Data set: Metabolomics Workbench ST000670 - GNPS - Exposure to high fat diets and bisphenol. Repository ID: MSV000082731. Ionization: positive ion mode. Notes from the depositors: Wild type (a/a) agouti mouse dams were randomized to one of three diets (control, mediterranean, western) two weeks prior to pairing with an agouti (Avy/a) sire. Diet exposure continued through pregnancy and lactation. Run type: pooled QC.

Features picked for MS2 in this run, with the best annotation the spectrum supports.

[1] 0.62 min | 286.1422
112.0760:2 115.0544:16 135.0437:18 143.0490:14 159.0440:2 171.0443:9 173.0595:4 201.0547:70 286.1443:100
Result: Level 2: Piperine | C17H19NO3 | [M+H]+ | O=C(C=CC=Cc1ccc2c(c1)OCO2)N1CCCCC1. (Alkaloids and derivatives).
Annotated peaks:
m/z 112.0760 C6H10NO+ (piece *C(=O)N1CCCCC1)
m/z 115.0544 C9H7+
m/z 135.0437 C8H7O2+
m/z 143.0490 C10H7O+
m/z 159.0440 C10H7O2+
m/z 171.0443 C11H7O2+
m/z 173.0595 C11H9O2+ (piece *C=CC=Cc1ccc2c(c1)OCO2)
m/z 201.0547 C12H9O3+ (piece *C(=O)C=CC=Cc1ccc2c(c1)OCO2)
m/z 286.1443 C17H20NO3+ precursor

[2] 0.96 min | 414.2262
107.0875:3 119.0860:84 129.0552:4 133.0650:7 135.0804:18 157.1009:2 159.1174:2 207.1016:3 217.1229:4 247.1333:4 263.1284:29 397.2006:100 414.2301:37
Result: Composition C24H32NO5+; not identified further. Confidence 0.99.
Annotated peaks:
m/z 119.0860 C9H11+
m/z 129.0552 C6H9O3+
m/z 133.0650 C9H9O+
m/z 135.0804 C9H11O+
m/z 263.1284 C15H19O4+
m/z 397.2006 C24H29O5+ loss of NH3
m/z 414.2301 C24H32NO5+ precursor

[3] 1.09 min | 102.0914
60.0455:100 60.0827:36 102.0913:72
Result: Composition C5H12NO+; not identified further. Confidence 0.99.
Annotated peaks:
m/z 60.0455 C2H6NO+ loss of C3H6
m/z 102.0913 C5H12NO+ precursor

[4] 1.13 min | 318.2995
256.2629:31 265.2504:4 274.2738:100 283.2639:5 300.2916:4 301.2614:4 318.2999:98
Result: Composition C18H40NO3+; not identified further. Confidence 1.00.
Annotated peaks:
m/z 256.2629 C16H34NO+ loss of C2H6O2
m/z 274.2738 C16H36NO2+ loss of C2H4O
m/z 283.2639 C18H35O2+ loss of H2O + NH3
m/z 300.2916 C18H38NO2+ loss of H2O
m/z 318.2999 C18H40NO3+ precursor

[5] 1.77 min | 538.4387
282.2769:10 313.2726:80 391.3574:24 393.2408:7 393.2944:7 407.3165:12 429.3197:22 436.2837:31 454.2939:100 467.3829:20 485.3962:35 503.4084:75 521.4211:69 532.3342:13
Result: No confident match or formula.

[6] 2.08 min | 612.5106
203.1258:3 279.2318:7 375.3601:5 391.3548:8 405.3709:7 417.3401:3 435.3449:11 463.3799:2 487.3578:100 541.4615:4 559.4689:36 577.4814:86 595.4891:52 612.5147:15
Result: No annotation.

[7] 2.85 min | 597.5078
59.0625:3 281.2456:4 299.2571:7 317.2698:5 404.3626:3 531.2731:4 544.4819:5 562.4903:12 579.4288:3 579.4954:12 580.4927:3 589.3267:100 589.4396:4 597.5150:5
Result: Not annotated.

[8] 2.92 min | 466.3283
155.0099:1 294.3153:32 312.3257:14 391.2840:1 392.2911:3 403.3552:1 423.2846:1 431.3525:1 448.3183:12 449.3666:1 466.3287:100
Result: Composition C23H49NO6P+; not identified further. Likely class: Glycerophospholipids. Confidence 1.00.
Annotated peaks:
m/z 294.3153 C20H40N+
m/z 312.3257 C20H42NO+
m/z 392.2911 C20H43NO4P+ loss of C3H6O2
m/z 448.3183 C23H47NO5P+ loss of H2O
m/z 466.3287 C23H49NO6P+ precursor

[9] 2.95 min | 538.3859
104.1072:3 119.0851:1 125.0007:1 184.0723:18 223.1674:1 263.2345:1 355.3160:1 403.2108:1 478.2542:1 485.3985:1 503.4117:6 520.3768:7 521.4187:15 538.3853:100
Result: LPC 19:0, C27H56NO7P, [M+H]+; lysophosphatidylcholine by its class-specific fragments.
Annotated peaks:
m/z 104.1072 C5H14NO+
m/z 119.0851 C9H11+
m/z 125.0007 C2H6O4P+
m/z 184.0723 C9H12O4+•
m/z 520.3768 C27H55NO6P+ loss of H2O
m/z 538.3853 C27H57NO7P+ precursor

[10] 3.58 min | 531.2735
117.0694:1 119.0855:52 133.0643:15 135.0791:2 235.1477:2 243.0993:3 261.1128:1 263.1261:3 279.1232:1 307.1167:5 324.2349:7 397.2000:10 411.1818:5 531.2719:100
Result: Not annotated.

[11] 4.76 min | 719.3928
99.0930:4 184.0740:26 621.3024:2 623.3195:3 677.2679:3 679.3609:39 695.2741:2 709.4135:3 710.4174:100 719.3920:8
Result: Unassigned.

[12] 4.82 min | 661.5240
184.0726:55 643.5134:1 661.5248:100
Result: Ion C36H74N2O6P+, likely [M+H]+ of C36H73N2O6P; structure open. Likely class: Sphingolipids. Confidence 0.99.
Annotated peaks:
m/z 184.0726 C5H15NO4P+
m/z 661.5248 C36H74N2O6P+ precursor

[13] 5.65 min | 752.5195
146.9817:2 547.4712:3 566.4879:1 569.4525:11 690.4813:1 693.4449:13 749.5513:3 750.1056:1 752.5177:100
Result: Ion C40H76NNaO8P+, likely [M+Na]+ of C40H76NO8P; structure open. Likely class: Glycerophospholipids. Confidence 0.97.
Annotated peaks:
m/z 146.9817 C2H5NaO4P+
m/z 690.4813 C38H70NNaO6P+ loss of C2H6O2
m/z 693.4449 C37H67NaO8P+ loss of C3H9N
m/z 752.5177 C40H76NNaO8P+ precursor

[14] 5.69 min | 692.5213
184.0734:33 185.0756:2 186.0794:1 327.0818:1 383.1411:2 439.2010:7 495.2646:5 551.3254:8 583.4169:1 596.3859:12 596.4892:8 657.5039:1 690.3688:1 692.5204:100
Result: PC 29:0, C37H74NO8P, [M+H]+; phosphatidylcholine by its class-specific fragments.
Annotated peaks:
m/z 184.0734 C5H15NO4P+
m/z 692.5204 C37H75NO8P+ precursor

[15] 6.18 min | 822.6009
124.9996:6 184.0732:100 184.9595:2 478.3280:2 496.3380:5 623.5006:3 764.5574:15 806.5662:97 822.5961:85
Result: Composition C47H85NO8P+; not identified further. Confidence 0.90.
Annotated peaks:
m/z 124.9996 C2H6O4P+
m/z 184.0732 C5H15NO4P+
m/z 496.3380 C24H51NO7P+
m/z 764.5574 C44H79NO7P+ loss of C3H6O
m/z 806.5662 C46H81NO8P+ loss of CH4
m/z 822.5961 C47H85NO8P+ precursor

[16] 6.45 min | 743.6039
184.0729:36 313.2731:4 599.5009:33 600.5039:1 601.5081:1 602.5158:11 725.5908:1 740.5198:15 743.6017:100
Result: Fragments are those of a sphingomyelin. Mass fits SM 37:2;O2, C42H83N2O6P, as [M+H]+.
Annotated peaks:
m/z 184.0729 C5H15NO4P+
m/z 313.2731 C19H37O3+
m/z 743.6017 C42H84N2O6P+ precursor

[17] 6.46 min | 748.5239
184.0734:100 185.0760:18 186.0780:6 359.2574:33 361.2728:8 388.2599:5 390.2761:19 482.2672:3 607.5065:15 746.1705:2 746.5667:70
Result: Composition C43H75NO7P+; not identified further. Likely class: Glycerophospholipids. Confidence 1.00.
Annotated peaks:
m/z 184.0734 C5H15NO4P+
m/z 359.2574 C23H35O3+
m/z 361.2728 C23H37O3+
m/z 388.2599 C20H39NO4P+
m/z 390.2761 C20H41NO4P+

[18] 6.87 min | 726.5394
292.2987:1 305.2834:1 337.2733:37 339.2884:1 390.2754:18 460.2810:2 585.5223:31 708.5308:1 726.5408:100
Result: Lipid PE O-36:4 (C41H76NO7P, [M+H]+); chains and positions are not fixed. Confidence 0.99.
Annotated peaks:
m/z 337.2733 C21H37O3+
m/z 390.2754 C20H41NO4P+
m/z 460.2810 C23H43NO6P+
m/z 585.5223 C39H69O3+
m/z 726.5408 C41H77NO7P+ precursor

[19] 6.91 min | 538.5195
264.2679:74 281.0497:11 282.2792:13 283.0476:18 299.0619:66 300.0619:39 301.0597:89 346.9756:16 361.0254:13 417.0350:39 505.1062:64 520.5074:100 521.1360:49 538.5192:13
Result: Fragments are those of a ceramide. Mass fits Cer 18:1;O2/16:0, C34H67NO3, as [M+H]+.
Annotated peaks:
m/z 264.2679 C18H34N+
m/z 282.2792 C18H36NO+
m/z 520.5074 C34H66NO2+ loss of H2O
m/z 538.5192 C34H68NO3+ precursor

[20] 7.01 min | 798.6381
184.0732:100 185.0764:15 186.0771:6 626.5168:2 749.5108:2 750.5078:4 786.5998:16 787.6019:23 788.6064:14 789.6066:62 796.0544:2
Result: ether phosphatidylcholine; PC O-38:3; C46H88NO7P; [M+H]+.
Annotated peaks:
m/z 184.0732 C5H15NO4P+

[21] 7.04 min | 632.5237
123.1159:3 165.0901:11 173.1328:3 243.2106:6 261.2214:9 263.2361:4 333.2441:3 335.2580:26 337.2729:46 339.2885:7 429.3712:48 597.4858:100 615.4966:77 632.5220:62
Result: [M+NH4]+ of DG 18:2_18:3, C39H66O5 (rule-based lipid annotation).
Annotated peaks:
m/z 243.2106 C18H27+
m/z 261.2214 C18H29O+
m/z 335.2580 C21H35O3+
m/z 337.2729 C21H37O3+
m/z 339.2885 C21H39O3+
m/z 429.3712 C29H49O2+
m/z 597.4858 C39H65O4+ loss of H2O + NH3
m/z 615.4966 C39H67O5+ loss of NH3
m/z 632.5220 C39H70NO5+ precursor

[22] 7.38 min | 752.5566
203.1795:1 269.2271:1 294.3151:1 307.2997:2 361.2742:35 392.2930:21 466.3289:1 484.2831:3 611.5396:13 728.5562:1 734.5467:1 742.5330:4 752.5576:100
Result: Composition C43H79NO7P+; not identified further. Likely class: Glycerophospholipids. Confidence 0.99.
Annotated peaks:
m/z 307.2997 C21H39O+
m/z 361.2742 C23H37O3+
m/z 484.2831 C25H43NO6P+
m/z 611.5396 C41H71O3+
m/z 734.5467 C43H77NO6P+ loss of H2O
m/z 752.5576 C43H79NO7P+ precursor

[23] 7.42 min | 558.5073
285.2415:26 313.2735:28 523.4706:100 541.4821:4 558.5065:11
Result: Level 3: DG 14:0_16:0 | C33H64O5 | [M+NH4]+.
Annotated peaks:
m/z 285.2415 C17H33O3+
m/z 313.2735 C19H37O3+
m/z 523.4706 C33H63O4+ loss of H2O + NH3
m/z 558.5065 C33H68NO5+ precursor

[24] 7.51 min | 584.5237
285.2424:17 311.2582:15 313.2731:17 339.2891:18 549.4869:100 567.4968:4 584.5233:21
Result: Ion C35H70NO5+, likely [M+NH4]+ of C35H66O5; structure open. Likely class: Glycerolipids. Confidence 1.00.
Annotated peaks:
m/z 285.2424 C17H33O3+
m/z 311.2582 C19H35O3+
m/z 313.2731 C19H37O3+
m/z 339.2891 C21H39O3+
m/z 549.4869 C35H65O4+ loss of H2O + NH3
m/z 567.4968 C35H67O5+ loss of NH3
m/z 584.5233 C35H70NO5+ precursor

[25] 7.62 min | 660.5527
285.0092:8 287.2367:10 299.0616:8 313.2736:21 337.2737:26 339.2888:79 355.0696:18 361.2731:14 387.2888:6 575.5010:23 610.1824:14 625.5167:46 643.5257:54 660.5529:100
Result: Lipid: DG 38:5 (C41H70O5, [M+NH4]+). Only the total of carbons and double bonds is known.
Annotated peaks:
m/z 287.2367 C20H31O+
m/z 313.2736 C19H37O3+
m/z 337.2737 C21H37O3+
m/z 339.2888 C21H39O3+
m/z 361.2731 C23H37O3+
m/z 387.2888 C25H39O3+
m/z 575.5010 C37H67O4+ loss of C4H7NO
m/z 625.5167 C41H69O4+ loss of H2O + NH3
m/z 660.5529 C41H74NO5+ precursor

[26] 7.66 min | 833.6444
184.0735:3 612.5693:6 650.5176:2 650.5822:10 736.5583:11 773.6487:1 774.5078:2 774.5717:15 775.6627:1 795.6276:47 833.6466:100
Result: Unknown.

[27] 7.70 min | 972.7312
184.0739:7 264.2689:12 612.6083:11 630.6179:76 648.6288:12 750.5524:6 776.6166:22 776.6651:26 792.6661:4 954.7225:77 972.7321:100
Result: Level 3: C54H101NO13 | [M+H]+ | Hex2Cer 18:1;O2/24:1 or isomer. Double-bond positions are not determined. Belongs to dihexosylceramide.
Annotated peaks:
m/z 264.2689 C18H34N+
m/z 612.6083 C42H78NO+
m/z 630.6179 C42H80NO2+
m/z 954.7225 C54H100NO12+ loss of H2O
m/z 972.7321 C54H102NO13+ precursor

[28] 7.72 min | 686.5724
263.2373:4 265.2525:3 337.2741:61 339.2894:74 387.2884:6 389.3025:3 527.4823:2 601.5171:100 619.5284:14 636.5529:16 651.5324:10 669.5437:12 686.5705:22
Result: Lipid: DG 40:6 (C43H72O5, [M+NH4]+).
Annotated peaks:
m/z 337.2741 C21H37O3+
m/z 339.2894 C21H39O3+
m/z 387.2884 C25H39O3+
m/z 601.5171 C39H69O4+ loss of C4H7NO
m/z 619.5284 C39H71O5+ loss of C4H5N
m/z 636.5529 C39H74NO5+ loss of C4H2
m/z 651.5324 C43H71O4+ loss of H2O + NH3
m/z 669.5437 C43H73O5+ loss of NH3
m/z 686.5705 C43H76NO5+ precursor

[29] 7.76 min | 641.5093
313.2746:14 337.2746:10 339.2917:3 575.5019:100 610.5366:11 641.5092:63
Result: Tentative composition C39H70NaO5+.
Annotated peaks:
m/z 313.2746 C19H37O3+
m/z 337.2746 C21H37O3+
m/z 641.5092 C39H70NaO5+ precursor

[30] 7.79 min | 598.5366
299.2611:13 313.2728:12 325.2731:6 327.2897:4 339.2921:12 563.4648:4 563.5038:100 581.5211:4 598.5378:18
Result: Ion C36H72NO5+, likely [M+NH4]+ of C36H68O5; structure open. Likely class: Glycerolipids. Confidence 1.00.
Annotated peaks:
m/z 299.2611 C21H33N+•
m/z 313.2728 C19H37O3+
m/z 325.2731 C20H37O3+
m/z 327.2897 C20H39O3+
m/z 563.5038 C36H67O4+ loss of H2O + NH3
m/z 598.5378 C36H72NO5+ precursor

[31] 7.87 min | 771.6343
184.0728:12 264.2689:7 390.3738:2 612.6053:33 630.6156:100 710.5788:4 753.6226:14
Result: Composition C44H88N2O6P+; not identified further. Likely class: Organic phosphoric acids and derivatives. Confidence 0.99.
Annotated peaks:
m/z 184.0728 C5H15NO4P+
m/z 264.2689 C18H34N+
m/z 630.6156 C42H80NO2+

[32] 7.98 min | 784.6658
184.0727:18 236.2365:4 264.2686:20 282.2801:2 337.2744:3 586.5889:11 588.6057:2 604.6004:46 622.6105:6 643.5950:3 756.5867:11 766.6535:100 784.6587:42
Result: Composition C46H90NO8+; not identified further. Likely class: Sphingolipids. Confidence 1.00.
Annotated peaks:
m/z 184.0727 C9H12O4+•
m/z 236.2365 C16H30N+
m/z 264.2686 C18H34N+
m/z 604.6004 C40H78NO2+
m/z 622.6105 C40H80NO3+
m/z 766.6535 C46H88NO7+ loss of H2O
m/z 784.6587 C46H90NO8+ precursor

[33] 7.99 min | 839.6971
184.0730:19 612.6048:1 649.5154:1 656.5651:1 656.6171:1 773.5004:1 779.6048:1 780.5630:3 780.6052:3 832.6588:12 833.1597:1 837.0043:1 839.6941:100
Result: Level 3: SM 44:3;O2 | C49H95N2O6P | [M+H]+.
Annotated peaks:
m/z 184.0730 C5H15NO4P+
m/z 839.6941 C49H96N2O6P+ precursor
